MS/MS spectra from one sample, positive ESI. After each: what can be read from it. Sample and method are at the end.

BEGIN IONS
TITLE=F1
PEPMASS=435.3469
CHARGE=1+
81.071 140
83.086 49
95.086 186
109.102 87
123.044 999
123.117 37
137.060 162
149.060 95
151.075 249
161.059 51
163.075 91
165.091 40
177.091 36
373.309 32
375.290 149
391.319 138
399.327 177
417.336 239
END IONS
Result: Composition C27H47O4+; not identified further. Retention 7.2 min.
Peak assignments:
81.071 C6H9+
83.086 C6H11+
95.086 C7H11+
109.102 C8H13+
123.044 C7H7O2+
137.060 C8H9O2+
149.060 C9H9O2+
151.075 C9H11O2+
163.075 C10H11O2+
375.290 C24H39O3+ (C3H8O lost)
399.327 C27H43O2+ (2 H2O lost)

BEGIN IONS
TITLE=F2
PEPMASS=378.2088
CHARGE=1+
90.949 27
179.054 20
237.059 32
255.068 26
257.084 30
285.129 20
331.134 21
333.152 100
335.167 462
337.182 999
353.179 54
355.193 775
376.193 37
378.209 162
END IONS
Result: Unknown. Retention 7.8 min.

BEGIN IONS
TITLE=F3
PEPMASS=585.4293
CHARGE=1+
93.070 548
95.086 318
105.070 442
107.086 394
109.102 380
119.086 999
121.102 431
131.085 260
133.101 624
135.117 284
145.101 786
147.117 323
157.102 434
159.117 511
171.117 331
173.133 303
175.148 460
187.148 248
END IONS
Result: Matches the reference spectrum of Antheraxanthin. Formula C40H56O3, ion [M+H]+, structure CC(C=CC=C(C)C=CC1=C(C)CC(O)CC1(C)C)=CC=CC=C(C)C=CC=C(C)C=CC12OC1(C)CC(O)CC2(C)C. (Lipids and lipid-like molecules / Prenol lipids). Retention 8.1 min.
Peak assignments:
93.070 C7H9+
95.086 C7H11+
105.070 C8H9+
107.086 C8H11+
109.102 C8H13+
119.086 C9H11+
131.085 C10H11+
133.101 C10H13+
135.117 C10H15+
145.101 C11H13+
147.117 C11H15+
157.102 C12H13+
159.117 C12H15+
171.117 C13H15+
173.133 C13H17+
175.148 C13H19+
187.148 C14H19+

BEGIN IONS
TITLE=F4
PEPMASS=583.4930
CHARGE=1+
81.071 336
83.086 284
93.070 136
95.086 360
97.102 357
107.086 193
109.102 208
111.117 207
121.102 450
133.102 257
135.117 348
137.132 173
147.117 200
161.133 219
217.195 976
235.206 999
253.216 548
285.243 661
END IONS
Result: Formula C35H66O6 ([M+H]+), rings plus double bonds: 3. No structure assigned. Retention 8.2 min.
Peak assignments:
81.071 C6H9+
83.086 C6H11+
93.070 C7H9+
95.086 C7H11+
97.102 C7H13+
107.086 C8H11+
109.102 C8H13+
111.117 C8H15+
133.102 C10H13+
135.117 C10H15+
137.132 C10H17+
147.117 C11H15+
161.133 C12H17+
217.195 C16H25+
235.206 C16H27O+
253.216 C16H29O2+
285.243 C17H33O3+

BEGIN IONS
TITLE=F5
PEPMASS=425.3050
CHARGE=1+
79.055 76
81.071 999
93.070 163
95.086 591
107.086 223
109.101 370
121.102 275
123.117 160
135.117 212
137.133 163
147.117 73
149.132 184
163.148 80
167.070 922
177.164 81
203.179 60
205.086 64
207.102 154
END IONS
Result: Composition C28H41O3+; not identified further. Likely class: Prenol lipids. Retention 8.2 min.
Peak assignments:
79.055 C6H7+
81.071 C6H9+
93.070 C7H9+
95.086 C7H11+
107.086 C8H11+
109.101 C8H13+
123.117 C9H15+
135.117 C10H15+
137.133 C10H17+
147.117 C11H15+
149.132 C11H17+
163.148 C12H19+
167.070 C9H11O3+
177.164 C13H21+
203.179 C15H23+
205.086 C12H13O3+
207.102 C12H15O3+

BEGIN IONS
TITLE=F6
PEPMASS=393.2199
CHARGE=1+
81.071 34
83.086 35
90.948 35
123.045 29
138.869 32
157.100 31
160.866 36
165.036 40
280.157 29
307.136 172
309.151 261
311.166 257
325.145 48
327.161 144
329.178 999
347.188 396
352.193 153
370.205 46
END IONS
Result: Not annotated. Retention 7.7 min.

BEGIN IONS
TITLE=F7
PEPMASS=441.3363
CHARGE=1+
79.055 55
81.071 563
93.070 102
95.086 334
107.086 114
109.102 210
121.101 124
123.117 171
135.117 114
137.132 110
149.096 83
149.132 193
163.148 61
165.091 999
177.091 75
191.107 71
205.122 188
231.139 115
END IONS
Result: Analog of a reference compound (CC(C)=CCCC(C)=CCCC(C)=CCC=C(C)CCc1cc(O)cc(O)c1O); mass difference +42.0470, +C3H6. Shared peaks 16, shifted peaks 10. Ion C29H45O3+, neutral C29H44O3. Treat the relationship as a lead only. Retention 8.3 min.
Peak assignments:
81.071 C6H9+
93.070 C7H9+
95.086 C7H11+
107.086 C8H11+
109.102 C8H13+
123.117 C9H15+
135.117 C10H15+
137.132 C10H17+
149.096 C10H13O+
149.132 C11H17+
163.148 C12H19+
165.091 C10H13O2+
177.091 C11H13O2+
191.107 C12H15O2+
205.122 C13H17O2+
231.139 C15H19O2+

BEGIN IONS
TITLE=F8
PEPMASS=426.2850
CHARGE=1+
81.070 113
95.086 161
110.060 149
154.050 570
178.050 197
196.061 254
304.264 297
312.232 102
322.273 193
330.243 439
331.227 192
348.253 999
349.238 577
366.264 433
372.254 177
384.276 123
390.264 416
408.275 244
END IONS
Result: Composition C23H40NO6+; not identified further. Retention 7.5 min.
Peak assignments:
81.070 C6H9+
95.086 C7H11+
110.060 C6H8NO+
154.050 C7H8NO3+
178.050 C9H8NO3+
196.061 C9H10NO4+
304.264 C20H34NO+
312.232 C21H30NO+
330.243 C21H32NO2+ (C2H8O4 lost)
331.227 C21H31O3+ (C2H9NO3 lost)
348.253 C21H34NO3+ (C2H6O3 lost)
349.238 C21H33O4+ (C2H7NO2 lost)
366.264 C21H36NO4+ (C2H4O2 lost)
372.254 C23H34NO3+ (3 H2O lost)
384.276 C21H38NO5+ (C2H2O lost)
390.264 C23H36NO4+ (2 H2O lost)
408.275 C23H38NO5+ (H2O lost)

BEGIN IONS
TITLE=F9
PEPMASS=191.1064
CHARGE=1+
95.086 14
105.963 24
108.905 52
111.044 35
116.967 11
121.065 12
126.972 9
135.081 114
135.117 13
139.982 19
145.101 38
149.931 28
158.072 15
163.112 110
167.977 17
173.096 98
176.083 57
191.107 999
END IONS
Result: Composition C12H15O2+; not identified further. Retention 7.3 min.
Peak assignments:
95.086 C7H11+ (C5H4O2 lost)
111.044 C6H7O2+ (C6H8 lost)
121.065 C8H9O+ (C4H6O lost)
135.081 C9H11O+ (C3H4O lost)
135.117 C10H15+ (C2O2 lost)
145.101 C11H13+ (CH2O2 lost)
158.072 C11H10O+•
163.112 C11H15O+ (CO lost)
173.096 C12H13O+ (H2O lost)
176.083 C11H12O2+•
191.107 C12H15O2+ (precursor)

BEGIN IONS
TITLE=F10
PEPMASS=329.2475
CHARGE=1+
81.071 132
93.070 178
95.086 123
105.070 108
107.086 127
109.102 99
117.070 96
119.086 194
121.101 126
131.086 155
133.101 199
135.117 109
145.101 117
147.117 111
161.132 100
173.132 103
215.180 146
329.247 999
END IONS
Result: Composition C22H33O2+; not identified further. Likely class: Fatty Acyls. Retention 7.4 min.
Peak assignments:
81.071 C6H9+
93.070 C7H9+
95.086 C7H11+
105.070 C8H9+
107.086 C8H11+
109.102 C8H13+
117.070 C9H9+
119.086 C9H11+
131.086 C10H11+
133.101 C10H13+
135.117 C10H15+
145.101 C11H13+
147.117 C11H15+
161.132 C12H17+
173.132 C13H17+
215.180 C16H23+
329.247 C22H33O2+ (precursor)

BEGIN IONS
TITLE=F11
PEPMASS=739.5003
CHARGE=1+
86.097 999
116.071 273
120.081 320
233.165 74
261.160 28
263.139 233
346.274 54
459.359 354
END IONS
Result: Ion C42H67N4O7+, likely [M+H]+ of C42H66N4O7; structure open. Likely class: Carboxylic acids and derivatives. Retention 7.2 min.
Peak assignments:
86.097 C5H12N+
116.071 C5H10NO2+
120.081 C8H10N+
233.165 C14H21N2O+
263.139 C14H19N2O3+
459.359 C28H47N2O3+
Possible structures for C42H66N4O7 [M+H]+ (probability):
CCCCCC=CCC=CCCCCCCCC(=O)NC(C(=O)NC(C(=O)NC(Cc1ccccc1)C(=O)N1CCCC1C(=O)O)C(C)CC)C(C)O (in silico) (18%)
something else (82%)

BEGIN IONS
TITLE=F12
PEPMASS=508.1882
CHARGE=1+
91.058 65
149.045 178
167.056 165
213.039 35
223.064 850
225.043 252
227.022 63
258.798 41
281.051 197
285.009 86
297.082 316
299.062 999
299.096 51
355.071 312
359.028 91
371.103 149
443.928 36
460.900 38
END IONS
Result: Unassigned. Retention 7.3 min.

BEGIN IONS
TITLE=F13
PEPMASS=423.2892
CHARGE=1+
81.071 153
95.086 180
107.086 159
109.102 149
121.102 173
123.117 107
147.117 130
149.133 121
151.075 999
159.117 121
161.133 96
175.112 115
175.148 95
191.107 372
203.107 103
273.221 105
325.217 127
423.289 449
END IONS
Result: Composition C28H39O3+; not identified further. Retention 7.2 min.
Peak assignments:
81.071 C6H9+
95.086 C7H11+
107.086 C8H11+
109.102 C8H13+
123.117 C9H15+
147.117 C11H15+
149.133 C11H17+
151.075 C9H11O2+
159.117 C12H15+
161.133 C12H17+
175.112 C12H15O+
175.148 C13H19+
191.107 C12H15O2+
203.107 C13H15O2+
325.217 C22H29O2+ (C6H10O lost)
423.289 C28H39O3+ (precursor)

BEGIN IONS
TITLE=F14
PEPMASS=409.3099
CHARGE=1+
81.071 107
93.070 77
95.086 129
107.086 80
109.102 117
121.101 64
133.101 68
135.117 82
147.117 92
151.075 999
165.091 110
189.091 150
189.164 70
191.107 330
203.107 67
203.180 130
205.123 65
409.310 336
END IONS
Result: Composition C28H41O2+; not identified further. Likely class: Prenol lipids. Retention 7.3 min.
Peak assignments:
81.071 C6H9+
93.070 C7H9+
95.086 C7H11+
107.086 C8H11+
109.102 C8H13+
133.101 C10H13+
135.117 C10H15+
147.117 C11H15+
151.075 C9H11O2+
165.091 C10H13O2+
189.091 C12H13O2+
189.164 C14H21+
191.107 C12H15O2+
203.107 C13H15O2+
203.180 C15H23+
205.123 C13H17O2+
409.310 C28H41O2+ (precursor)
Possible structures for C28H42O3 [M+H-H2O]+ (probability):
13'-Hydroxy-gamma-tocotrienol, CC(=CCCC(C)=CCCC(C)=CCCC1(C)CCc2cc(O)c(C)c(C)c2O1)CO (12%)
something else (88%)

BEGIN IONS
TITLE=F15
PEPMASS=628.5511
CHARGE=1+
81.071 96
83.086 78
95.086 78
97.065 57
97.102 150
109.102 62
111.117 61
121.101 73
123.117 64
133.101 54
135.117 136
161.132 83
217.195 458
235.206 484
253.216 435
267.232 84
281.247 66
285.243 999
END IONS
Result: Best ion formula, uncertain: C37H74NO6+. Retention 8.2 min.
Peak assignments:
81.071 C6H9+
83.086 C6H11+
95.086 C7H11+
97.065 C6H9O+
97.102 C7H13+
109.102 C8H13+
111.117 C8H15+
123.117 C9H15+
133.101 C10H13+
135.117 C10H15+
161.132 C12H17+
217.195 C16H25+
235.206 C16H27O+
253.216 C16H29O2+
267.232 C17H31O2+
281.247 C18H33O2+
285.243 C17H33O3+

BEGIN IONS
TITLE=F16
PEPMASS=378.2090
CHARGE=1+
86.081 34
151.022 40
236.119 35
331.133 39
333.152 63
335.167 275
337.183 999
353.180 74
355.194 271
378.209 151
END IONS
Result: No annotation. Retention 7.9 min.

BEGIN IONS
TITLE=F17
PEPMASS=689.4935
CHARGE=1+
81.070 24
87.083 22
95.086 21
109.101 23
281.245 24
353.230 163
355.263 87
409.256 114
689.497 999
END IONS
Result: Ion C39H70NaO8+, likely [M+Na]+ of C39H70O8; structure open. Retention 7.9 min.
Peak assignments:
81.070 C6H9+
95.086 C7H11+
109.101 C8H13+
281.245 C16H34NaO2+
353.230 C18H34NaO5+
355.263 C24H35O2+
409.256 C21H38NaO6+
689.497 C39H70NaO8+ (precursor)

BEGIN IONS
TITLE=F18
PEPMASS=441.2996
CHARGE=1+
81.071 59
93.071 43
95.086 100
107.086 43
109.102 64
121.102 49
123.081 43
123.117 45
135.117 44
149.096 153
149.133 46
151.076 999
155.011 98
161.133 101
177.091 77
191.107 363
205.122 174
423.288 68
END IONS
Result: Composition C28H41O4+; not identified further. Likely class: Prenol lipids. Retention 7.2 min.
Peak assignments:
81.071 C6H9+
93.071 C7H9+
95.086 C7H11+
107.086 C8H11+
109.102 C8H13+
123.081 C8H11O+
123.117 C9H15+
135.117 C10H15+
149.096 C10H13O+
149.133 C11H17+
151.076 C9H11O2+
161.133 C12H17+
177.091 C11H13O2+
191.107 C12H15O2+
205.122 C13H17O2+

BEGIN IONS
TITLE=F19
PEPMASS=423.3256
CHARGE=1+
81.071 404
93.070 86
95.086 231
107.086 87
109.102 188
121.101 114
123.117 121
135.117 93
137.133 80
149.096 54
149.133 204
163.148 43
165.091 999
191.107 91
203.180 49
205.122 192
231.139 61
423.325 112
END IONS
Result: Composition C29H43O2+; not identified further. Likely class: Prenol lipids. Retention 8.3 min.
Peak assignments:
81.071 C6H9+
93.070 C7H9+
95.086 C7H11+
107.086 C8H11+
109.102 C8H13+
123.117 C9H15+
135.117 C10H15+
137.133 C10H17+
149.096 C10H13O+
149.133 C11H17+
163.148 C12H19+
165.091 C10H13O2+
191.107 C12H15O2+
203.180 C15H23+
205.122 C13H17O2+
231.139 C15H19O2+
423.325 C29H43O2+ (precursor)
Possible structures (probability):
Vatiquinone, CC(C)=CCCC(C)=CCCC(C)=CCCC(C)(O)CCC1=C(C)C(=O)C(C)=C(C)C1=O as [M+H-H2O]+ (30%)
CC(C)=CCCC(C)=CC=CC(C)=CCCC1(C)CCc2c(C)c(O)c(C)c(C)c2O1 as [M+H]+ (10%)
something else (60%)

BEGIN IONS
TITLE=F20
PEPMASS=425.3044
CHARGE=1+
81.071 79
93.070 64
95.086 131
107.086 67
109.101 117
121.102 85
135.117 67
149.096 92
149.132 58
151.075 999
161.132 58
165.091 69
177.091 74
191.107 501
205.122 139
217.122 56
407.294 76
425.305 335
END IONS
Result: Composition C28H41O3+; not identified further. Retention 7.3 min.
Peak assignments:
81.071 C6H9+
93.070 C7H9+
95.086 C7H11+
107.086 C8H11+
109.101 C8H13+
135.117 C10H15+
149.096 C10H13O+
149.132 C11H17+
151.075 C9H11O2+
161.132 C12H17+
165.091 C10H13O2+
177.091 C11H13O2+
191.107 C12H15O2+
205.122 C13H17O2+
217.122 C14H17O2+
407.294 C28H39O2+ (H2O lost)
425.305 C28H41O3+ (precursor)

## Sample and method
Source: Mus musculus
MS platform: Q Exactive
Method: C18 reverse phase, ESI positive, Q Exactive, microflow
Material: feces
Treatment: iron-deficient diet
Extract: methanol-water (4:1)
Health: healthy
Time: day 0
Diet phase: returned to normal diet
Dataset: 09182020 Mouse diet study microflow
